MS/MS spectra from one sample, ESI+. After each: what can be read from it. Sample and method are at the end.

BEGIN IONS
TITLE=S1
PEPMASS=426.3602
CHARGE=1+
85.028 144 C4H5O2+
86.031 7
144.103 17 C7H14NO2+
265.252 7 C18H33O+ (C7H15NO3 lost)
339.222 18
357.233 16
367.286 15 C22H39O4+ (C3H9N lost)
375.246 8
424.343 114
426.360 999 C25H48NO4+ (precursor)
END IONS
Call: Fragments are those of a acylcarnitine. Mass fits CAR 18:1, C25H47NO4, as [M+H]+. Elutes at 510 s.

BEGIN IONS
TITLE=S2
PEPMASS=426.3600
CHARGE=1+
85.028 136 C4H5O2+
86.032 9
95.086 7 C7H11+
144.103 12 C7H14NO2+
265.253 7 C18H33O+ (C7H15NO3 lost)
339.223 7
357.231 15
367.285 19 C22H39O4+ (C3H9N lost)
424.344 49
426.360 999 C25H48NO4+ (precursor)
END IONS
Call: Level 3: CAR 18:1 | C25H47NO4 | [M+H]+. Elutes at 512 s.

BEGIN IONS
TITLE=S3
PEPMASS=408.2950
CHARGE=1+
81.069 267 C6H9+
95.086 178 C7H11+
109.102 290 C8H13+
121.102 198 C9H13+
123.116 344 C9H15+
136.044 999 C4H10NO2S+
137.133 290 C10H17+
149.136 501
175.151 164
408.297 974 C24H42NO2S+ (precursor)
END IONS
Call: Ion C24H42NO2S+, likely [M+H]+ of C24H41NO2S; structure open. Elutes at 515 s.
Chance of each structure for C24H41NO2S [M+H]+: COC(=O)C(N)CSCC=C(C)CCC=C(C)CCC=C(C)CCC=C(C)C, p=0.19; CC(C)=CCCC(C)=CCCC(C)=CCCC(C)=CCNC(CCS)C(=O)O (in silico), p=0.08; COC(=O)C(N)CSC(C=C(C)CCC=C(C)C)CC=C(C)CCC=C(C)C, p=0.05; COC(=O)C(CS)NCC=C(C)CCC=C(C)CCC=C(C)CCC=C(C)C, p=0.05; none of these, p=0.63

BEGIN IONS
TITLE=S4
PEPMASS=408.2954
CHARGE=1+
81.070 271 C6H9+
95.087 176 C7H11+
107.087 145 C8H11+
109.103 174 C8H13+
121.102 262 C9H13+
135.117 248 C10H15+
136.045 999 C4H10NO2S+
149.135 312 C11H17+
161.134 165 C12H17+
408.294 592 C24H42NO2S+ (precursor)
END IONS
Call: Ion C24H42NO2S+, likely [M+H]+ of C24H41NO2S; structure open. Class: Prenol lipids. Elutes at 516 s.
Chance of each structure for C24H41NO2S [M+H]+: COC(=O)C(N)CSCC=C(C)CCC=C(C)CCC=C(C)CCC=C(C)C, p=0.33; COC(=O)C(CS)NCC=C(C)CCC=C(C)CCC=C(C)CCC=C(C)C, p=0.05; COC(=O)C(N)CSC(C=C(C)CCC=C(C)C)CC=C(C)CCC=C(C)C, p=0.03; none of these, p=0.59

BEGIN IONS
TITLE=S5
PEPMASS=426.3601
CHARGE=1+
85.029 143 C4H5O2+
86.032 5
144.104 16 C7H14NO2+
265.253 6
367.286 23 C22H39O4+ (C3H9N lost)
424.342 9
426.360 999 C25H48NO4+ (precursor)
END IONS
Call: CAR 18:1, C25H47NO4, [M+H]+; acylcarnitine by its class-specific fragments. Elutes at 517 s.

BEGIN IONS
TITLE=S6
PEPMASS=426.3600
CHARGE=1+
85.028 136 C4H5O2+
86.032 8
144.104 15 C7H14NO2+
265.254 6 C18H33O+ (C7H15NO3 lost)
367.287 21 C22H39O4+ (C3H9N lost)
424.345 10
426.360 999 C25H48NO4+ (precursor)
END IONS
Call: acylcarnitine; CAR 18:1; C25H47NO4; [M+H]+. Elutes at 518 s.

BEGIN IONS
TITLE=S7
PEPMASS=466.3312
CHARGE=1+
155.011 40 C3H8O5P+
198.054 23
294.318 513 C20H40N+ (C3H9O6P lost)
295.321 86
312.329 123 C20H42NO+ (C3H7O5P lost)
313.330 28
392.297 53 C20H43NO4P+ (C3H6O2 lost)
448.318 67 C23H47NO5P+ (H2O lost)
449.324 22
466.331 999 C23H49NO6P+ (precursor)
END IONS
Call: Ion C23H49NO6P+, likely [M+H]+ of C23H48NO6P; structure open. Class: Glycerophospholipids. Elutes at 519 s.
Chance of each structure for C23H48NO6P [M+H]+: CCCCCCCCC=CCCCCCCCCNCCOP(=O)(O)OCC(O)CO (in silico), p=0.09; none of these, p=0.91

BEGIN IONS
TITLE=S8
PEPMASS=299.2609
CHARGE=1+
81.069 73 C6H9+
97.101 70 C7H13+
111.118 66 C8H15+ (C10H20O3 lost)
123.118 114 C9H15+ (C9H20O3 lost)
141.128 294 C9H17O+ (C9H18O2 lost)
245.228 67 C18H29+ (3 H2O lost)
253.254 90 C17H33O+ (CH2O2 lost)
263.239 93 C18H31O+ (2 H2O lost)
281.249 125 C18H33O2+ (H2O lost)
299.261 999 C18H35O3+ (precursor)
END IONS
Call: Ion formula C18H35O3+; adduct and structure open. Elutes at 524 s.

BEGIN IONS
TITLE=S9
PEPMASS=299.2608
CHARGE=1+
95.086 45 C7H11+
97.102 85 C7H13+
111.118 44 C8H15+ (C10H20O3 lost)
123.118 47 C9H15+ (C9H20O3 lost)
141.129 161 C9H17O+ (C9H18O2 lost)
245.229 78 C18H29+ (3 H2O lost)
253.255 105
263.239 135 C18H31O+ (2 H2O lost)
281.250 148 C18H33O2+ (H2O lost)
299.261 999 C18H35O3+ (precursor)
END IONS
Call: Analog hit: FA 18:2 | [M+H]+ | delta +18.0106 | +H2O. That gives C18H35O3+. Treat the relationship as a lead only. Elutes at 525 s.

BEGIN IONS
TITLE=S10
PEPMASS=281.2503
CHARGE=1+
81.070 554 C6H9+
97.102 434 C7H13+ (C11H20O2 lost)
111.119 247 C8H15+ (C10H18O2 lost)
123.118 250 C9H15+ (C9H18O2 lost)
125.133 257 C9H17+ (C9H16O2 lost)
141.129 999 C9H17O+ (C9H16O lost)
245.229 412 C18H29+ (2 H2O lost)
253.256 404 C17H33O+ (CO lost)
263.243 350
281.252 388 C18H33O2+ (precursor)
END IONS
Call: Ion formula C18H33O2+; adduct and structure open. Elutes at 525 s.

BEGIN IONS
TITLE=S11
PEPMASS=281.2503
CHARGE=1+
81.070 419 C6H9+
83.087 282 C6H11+ (C12H22O2 lost)
97.101 370 C7H13+ (C11H20O2 lost)
109.101 254 C8H13+ (C10H20O2 lost)
123.118 341 C9H15+ (C9H18O2 lost)
141.129 999 C9H17O+ (C9H16O lost)
235.246 278 C17H31+ (CH2O2 lost)
245.227 284 C18H29+ (2 H2O lost)
253.254 460 C17H33O+ (CO lost)
281.252 519 C18H33O2+ (precursor)
END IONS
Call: Ion formula C18H33O2+; adduct and structure open. Elutes at 526 s.

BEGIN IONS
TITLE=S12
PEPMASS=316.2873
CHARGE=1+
123.120 51
141.129 186 C9H17O+ (C9H21NO2 lost)
142.134 48
179.144 40
235.248 77
253.257 81 C17H33O+ (CH5NO2 lost)
281.252 140 C18H33O2+ (H2O + NH3 lost)
282.254 44
299.261 999 C18H35O3+ (NH3 lost)
300.264 166
END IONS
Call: Ion C18H38NO3+, likely [M+NH4]+ of C18H34O3; structure open. Class: Fatty Acyls. Elutes at 526 s.
Chance of each structure for C18H34O3 [M+NH4]+: 10-Oxooctadecanoic acid, CCCCCCCCC(=O)CCCCCCCCC(=O)O, p=0.28; FA 18:1+1O, CCCCCCCCC1OC1CCCCCCCC(=O)O, p=0.05; none of these, p=0.67

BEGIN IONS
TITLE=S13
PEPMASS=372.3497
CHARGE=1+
123.121 51
280.302 92 C19H38N+ (C3H8O3 lost)
292.302 60 C20H38N+ (C2H8O3 lost)
298.314 56 C19H40NO+ (C3H6O2 lost)
310.312 440 C20H40NO+ (C2H6O2 lost)
311.317 37
328.323 452 C20H42NO2+ (C2H4O lost)
329.327 62
370.245 78
372.350 999 C22H46NO3+ (precursor)
END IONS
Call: Ion formula C22H46NO3+; adduct and structure open. Elutes at 528 s.

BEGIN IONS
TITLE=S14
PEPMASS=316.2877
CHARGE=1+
81.070 68 C6H9+
107.087 59 C8H11+
109.101 67 C8H13+
141.127 246 C9H17O+ (C9H21NO2 lost)
142.133 70
281.252 158 C18H33O2+ (H2O + NH3 lost)
299.259 999 C18H35O3+ (NH3 lost)
300.219 58
300.265 174
314.310 60
END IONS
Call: Ion C18H38NO3+, likely [M+NH4]+ of C18H34O3; structure open. Class: Fatty Acyls. Elutes at 528 s.
Chance of each structure for C18H34O3 [M+NH4]+: 10-Oxooctadecanoic acid, CCCCCCCCC(=O)CCCCCCCCC(=O)O, p=0.28; FA 18:1+1O, CCCCCCCCC1OC1CCCCCCCC(=O)O, p=0.05; none of these, p=0.67

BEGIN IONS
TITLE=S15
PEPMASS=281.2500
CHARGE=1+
81.070 317 C6H9+
83.085 206 C6H11+ (C12H22O2 lost)
95.085 237 C7H11+ (C11H22O2 lost)
111.116 245 C8H15+ (C10H18O2 lost)
123.119 282 C9H15+ (C9H18O2 lost)
135.120 178
141.128 999 C9H17O+ (C9H16O lost)
254.146 161
263.243 206
281.254 415
END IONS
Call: Ion formula C18H33O2+; adduct and structure open. Elutes at 528 s.

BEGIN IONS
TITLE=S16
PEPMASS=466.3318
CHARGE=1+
142.029 16
155.012 23 C3H8O5P+
294.318 279 C20H40N+ (C3H9O6P lost)
295.321 50
312.331 88 C20H42NO+ (C3H7O5P lost)
392.293 24 C20H43NO4P+ (C3H6O2 lost)
423.290 21 C21H44O6P+ (C2H5N lost)
425.306 18 C21H46O6P+ (C2H3N lost)
448.323 49 C23H47NO5P+ (H2O lost)
466.331 999 C23H49NO6P+ (precursor)
END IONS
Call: Ion C23H49NO6P+, likely [M+H]+ of C23H48NO6P; structure open. Class: Glycerophospholipids. Elutes at 529 s.
Chance of each structure for C23H48NO6P [M+H]+: CCCCCCCCC=CCCCCCCCCNCCOP(=O)(O)OCC(O)CO (in silico), p=0.09; none of these, p=0.91

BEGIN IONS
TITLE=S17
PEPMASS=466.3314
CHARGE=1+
155.011 26 C3H8O5P+
294.318 271 C20H40N+ (C3H9O6P lost)
295.323 53
312.328 89 C20H42NO+ (C3H7O5P lost)
392.295 19 C20H43NO4P+ (C3H6O2 lost)
423.294 20 C21H44O6P+ (C2H5N lost)
448.317 41 C23H47NO5P+ (H2O lost)
449.323 16
464.260 14
466.331 999 C23H49NO6P+ (precursor)
END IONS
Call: Ion C23H49NO6P+, likely [M+H]+ of C23H48NO6P; structure open. Elutes at 530 s.
Chance of each structure for C23H48NO6P [M+H]+: CCCCCCCCC=CCCCCCCCCNCCOP(=O)(O)OCC(O)CO (in silico), p=0.09; none of these, p=0.91

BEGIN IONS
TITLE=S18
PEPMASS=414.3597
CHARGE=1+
85.028 201 C4H5O2+
118.088 86 C5H12NO2+
123.117 71 C9H15+
202.112 76
283.265 50 C18H35O2+ (C6H13NO2 lost)
312.257 63 C18H34NO3+ (C6H14O lost)
340.325 74 C21H42NO2+ (C3H6O2 lost)
412.312 351
412.813 101
414.359 999 C24H48NO4+ (precursor)
END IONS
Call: [M+H]+ of CAR 17:0, C24H47NO4 (rule-based lipid annotation). Branching and the place of the chain on the backbone are not determined. Elutes at 530 s.

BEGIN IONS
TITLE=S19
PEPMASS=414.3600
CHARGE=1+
81.070 64 C6H9+
85.029 220 C4H5O2+
118.085 48
144.104 36 C7H14NO2+
202.112 47
312.259 43 C18H34NO3+ (C6H14O lost)
355.287 50 C21H39O4+ (C3H9N lost)
412.308 164
412.807 44
414.359 999 C24H48NO4+ (precursor)
END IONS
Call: Fragments are those of a acylcarnitine. Mass fits CAR 17:0, C24H47NO4, as [M+H]+. Elutes at 535 s.

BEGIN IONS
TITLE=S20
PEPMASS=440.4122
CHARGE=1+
184.171 27 C11H22NO+
283.268 176 C18H35O2+ (C9H19NO lost)
284.271 36
300.293 144 C18H38NO2+ (C9H16O lost)
301.292 25
340.324 311 C21H42NO2+ (C6H12O lost)
341.328 77
366.343 24 C23H44NO2+ (C4H10O lost)
438.364 55
440.413 999 C27H54NO3+ (precursor)
END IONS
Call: Ion C27H54NO3+, likely [M+H]+ of C27H53NO3; structure open. Elutes at 537 s.
Chance of each structure for C27H53NO3 [M+H]+: CCCCCCCCCCCCCCCC(=O)OCCN1C(C)(C)CC(O)CC1(C)C (in silico), p=0.21; none of these, p=0.79

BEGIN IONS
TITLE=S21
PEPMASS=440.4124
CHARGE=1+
85.028 22 C4H5O2+
102.092 19 C5H12NO+
123.119 12 C9H15+
283.266 84 C18H35O2+ (C9H19NO lost)
284.270 15
300.290 31 C18H38NO2+ (C9H16O lost)
340.323 204 C21H42NO2+ (C6H12O lost)
341.328 40
438.359 22
440.412 999 C27H54NO3+ (precursor)
END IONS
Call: Ion C27H54NO3+, likely [M+H]+ of C27H53NO3; structure open. Class: Fatty Acyls. Elutes at 538 s.
Chance of each structure for C27H53NO3 [M+H]+: CCCCCCCCCCCCCCCC(=O)OCCN1C(C)(C)CC(O)CC1(C)C (in silico), p=0.21; none of these, p=0.79

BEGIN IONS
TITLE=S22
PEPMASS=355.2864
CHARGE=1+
95.085 191 C7H11+
137.132 172 C10H17+
161.135 127 C12H17+ (C9H22O4 lost)
165.167 125
179.183 130
245.229 601 C18H29+ (C3H10O4 lost)
263.240 999 C18H31O+ (C3H8O3 lost)
264.245 186
337.276 378 C21H37O3+ (H2O lost)
353.313 133
END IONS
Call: Tentative: MG 18:2 (C21H38O4, [M+H]+). Elutes at 540 s.

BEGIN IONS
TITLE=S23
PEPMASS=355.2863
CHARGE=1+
95.086 186 C7H11+
123.119 133 C9H15+
135.118 150 C10H15+
147.118 157 C11H15+
245.228 448 C18H29+ (C3H10O4 lost)
263.240 999 C18H31O+ (C3H8O3 lost)
264.243 187
337.276 498 C21H37O3+ (H2O lost)
338.277 197
355.289 269 C21H39O4+ (precursor)
END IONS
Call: Lipid MG 18:2 (C21H38O4, [M+H]+); chains and positions are not fixed. Elutes at 541 s.

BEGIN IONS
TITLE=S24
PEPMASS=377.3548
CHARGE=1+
149.109 170 C9H13N2+
150.115 25
163.126 22 C10H15N2+
359.344 485 C24H43N2+ (H2O lost)
360.347 74
361.348 20
375.259 14
375.341 16
377.355 999 C24H45N2O+ (precursor)
END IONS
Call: Ion C24H45N2O+, likely [M+H]+ of C24H44N2O; structure open. Elutes at 543 s.

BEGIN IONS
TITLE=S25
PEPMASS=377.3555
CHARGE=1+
149.109 223 C9H13N2+
150.116 44
163.125 23 C10H15N2+
359.345 564 C24H43N2+ (H2O lost)
360.348 121
361.354 13
375.318 12
377.355 999 C24H45N2O+ (precursor)
END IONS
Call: Ion C24H45N2O+, likely [M+H]+ of C24H44N2O; structure open. Elutes at 545 s.

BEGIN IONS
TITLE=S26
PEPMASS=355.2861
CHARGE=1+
95.086 182 C7H11+
133.102 101 C10H13+
149.135 98 C11H17+
161.136 154 C12H17+ (C9H22O4 lost)
245.230 480 C18H29+ (C3H10O4 lost)
263.239 999 C18H31O+ (C3H8O3 lost)
264.243 130
337.275 372 C21H37O3+ (H2O lost)
338.280 105
355.283 571 C21H39O4+ (precursor)
END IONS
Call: Tentative: MG 18:2 (C21H38O4, [M+H]+). Belongs to monoacylglycerol. Elutes at 548 s.

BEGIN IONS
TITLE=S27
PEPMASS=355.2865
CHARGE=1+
95.085 408 C7H11+
109.103 326 C8H13+
121.103 202 C9H13+
161.135 198 C12H17+ (C9H22O4 lost)
245.229 573 C18H29+ (C3H10O4 lost)
246.234 199
263.240 999 C18H31O+ (C3H8O3 lost)
264.240 259
337.275 230 C21H37O3+ (H2O lost)
355.282 872
END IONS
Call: [M+H]+ of C21H38O4. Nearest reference: MG 18:2; the fit is partial. (monoacylglycerol). Elutes at 549 s.

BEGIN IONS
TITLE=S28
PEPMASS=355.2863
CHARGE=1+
95.086 185 C7H11+
121.102 173 C9H13+
123.116 198 C9H15+
147.115 157
245.229 405 C18H29+ (C3H10O4 lost)
246.236 198
263.239 999 C18H31O+ (C3H8O3 lost)
264.245 202
337.278 371
355.283 702 C21H39O4+ (precursor)
END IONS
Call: Tentative: MG 18:2 (C21H38O4, [M+H]+). Belongs to monoacylglycerol. Elutes at 550 s.

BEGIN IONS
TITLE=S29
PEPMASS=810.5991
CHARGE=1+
86.095 31
124.999 49 C2H6O4P+
146.982 49
184.075 999
185.076 72
552.538 54 C35H70NO3+
625.518 30
749.508 30
808.580 201
810.597 400
END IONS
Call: Ion C46H85NO8P+, likely [M+H]+ of C46H84NO8P; structure open. Class: Glycerophospholipids. Elutes at 566 s.

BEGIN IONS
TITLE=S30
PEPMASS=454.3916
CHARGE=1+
85.028 251 C4H5O2+
125.095 13 C8H13O+
144.101 18
293.287 31 C20H37O+ (C7H15NO3 lost)
392.291 15
393.291 16
395.321 30 C24H43O4+ (C3H9N lost)
452.312 18
452.376 62
454.391 999 C27H52NO4+ (precursor)
END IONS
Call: CAR 20:1, C27H51NO4, [M+H]+; acylcarnitine by its class-specific fragments. Elutes at 568 s.

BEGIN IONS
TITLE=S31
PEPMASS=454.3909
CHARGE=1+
85.028 160 C4H5O2+
125.096 7 C8H13O+
144.103 13 C7H14NO2+
145.104 7 C11H13+
293.286 12 C20H37O+ (C7H15NO3 lost)
339.255 7 C20H35O4+ (C7H17N lost)
395.318 21 C24H43O4+ (C3H9N lost)
452.333 6
452.380 33
454.392 999 C27H52NO4+ (precursor)
END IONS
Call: CAR 20:1, C27H51NO4, [M+H]+; acylcarnitine by its class-specific fragments. Elutes at 571 s.

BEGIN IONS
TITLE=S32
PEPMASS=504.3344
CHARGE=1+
95.086 62 C7H11+
123.118 83 C9H15+
197.083 999 C10H13O4+
198.086 74
237.114 165 C13H17O4+
263.130 80 C15H19O4+
291.236 60 C19H31O2+
469.298 168 C29H41O5+ (H2O + NH3 lost)
487.307 309 C29H43O6+ (NH3 lost)
488.312 72
END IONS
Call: Ion C29H46NO6+, likely [M+NH4]+ of C29H42O6; structure open. Elutes at 576 s.

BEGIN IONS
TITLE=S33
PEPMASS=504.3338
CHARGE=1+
197.083 999 C10H13O4+
198.087 78
235.098 98 C13H15O4+
237.113 79 C13H17O4+
251.131 88 C14H19O4+
263.132 86 C15H19O4+
469.297 151 C29H41O5+ (H2O + NH3 lost)
487.308 380 C29H43O6+ (NH3 lost)
488.311 104
501.377 195
END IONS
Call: Ion C29H46NO6+, likely [M+NH4]+ of C29H42O6; structure open. Elutes at 578 s.

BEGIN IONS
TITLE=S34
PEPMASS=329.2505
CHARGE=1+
81.069 171 C6H9+
95.085 134 C7H11+
121.101 155 C9H13+
133.103 119 C10H13+ (C12H20O2 lost)
145.102 196 C11H13+ (C11H20O2 lost)
161.133 221 C12H17+ (C10H16O2 lost)
239.240 135
293.227 130 C22H29+ (2 H2O lost)
313.277 155
329.251 999 C22H33O2+ (precursor)
END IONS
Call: Ion formula C22H33O2+; adduct and structure open. Elutes at 581 s.

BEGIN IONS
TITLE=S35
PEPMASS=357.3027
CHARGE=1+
97.100 231 C7H13+
121.102 495 C9H13+
149.131 216
247.245 240 C18H31+ (C3H10O4 lost)
265.256 999 C18H33O+ (C3H8O3 lost)
266.255 243
268.300 232
283.269 192
339.292 507 C21H39O3+ (H2O lost)
357.306 426 C21H41O4+ (precursor)
END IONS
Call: Ion C21H41O4+, likely [M+H]+ of C21H40O4; structure open. Elutes at 582 s.

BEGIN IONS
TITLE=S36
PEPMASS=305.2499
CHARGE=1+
107.087 101 C8H11+ (C12H22O2 lost)
119.087 119 C9H11+ (C11H22O2 lost)
121.102 71 C9H13+ (C11H20O2 lost)
135.119 75 C10H15+ (C10H18O2 lost)
137.135 78 C10H17+ (C10H16O2 lost)
221.156 149 C14H21O2+ (C6H12 lost)
235.167 79
287.239 113 C20H31O+ (H2O lost)
288.245 83
305.251 999 C20H33O2+ (precursor)
END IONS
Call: Ion formula C20H33O2+; adduct and structure open. Elutes at 583 s.

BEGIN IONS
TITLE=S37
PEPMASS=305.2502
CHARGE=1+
93.071 65 C7H9+
121.103 80 C9H13+ (C11H20O2 lost)
133.102 89 C10H13+ (C10H20O2 lost)
135.114 105
147.117 90 C11H15+ (C9H18O2 lost)
153.094 93
177.167 67 C13H21+ (C7H12O2 lost)
185.136 68
287.241 222 C20H31O+ (H2O lost)
305.249 999 C20H33O2+ (precursor)
END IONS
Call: Ion formula C20H33O2+; adduct and structure open. Elutes at 586 s.

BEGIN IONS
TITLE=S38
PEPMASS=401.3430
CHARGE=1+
97.065 107 C6H9O+
109.066 136 C7H9O+
119.086 38 C9H11+
123.083 35 C8H11O+
281.228 42
299.238 48 C21H31O+ (C6H14O lost)
383.334 79 C27H43O+ (H2O lost)
384.333 36
399.325 57
401.343 999 C27H45O2+ (precursor)
END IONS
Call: Ion C27H45O2+, likely [M+H]+ of C27H44O2; structure open. Class: Steroids and steroid derivatives. Elutes at 587 s.
Chance of each structure for C27H44O2 [M+H]+: CC(C)CC(O)CC(C)C1CCC2C3CCC4=CC(=O)CCC4(C)C3CCC12C, p=0.28; 7alpha-Hydroxy-4-cholesten-3-one, CC(C)CCCC(C)C1CCC2C3C(O)C=C4CC(=O)CCC4(C)C3CCC12C, p=0.07; none of these, p=0.65

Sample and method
Organism or sample type: Mus musculus
MS platform: maXis
Preparation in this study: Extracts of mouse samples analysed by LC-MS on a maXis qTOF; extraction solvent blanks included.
Model: MUP-uPA
Genotype: Cd8a knockout
Data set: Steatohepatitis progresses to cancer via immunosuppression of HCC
Tags: HCC, NAFLD, NASH
MassIVE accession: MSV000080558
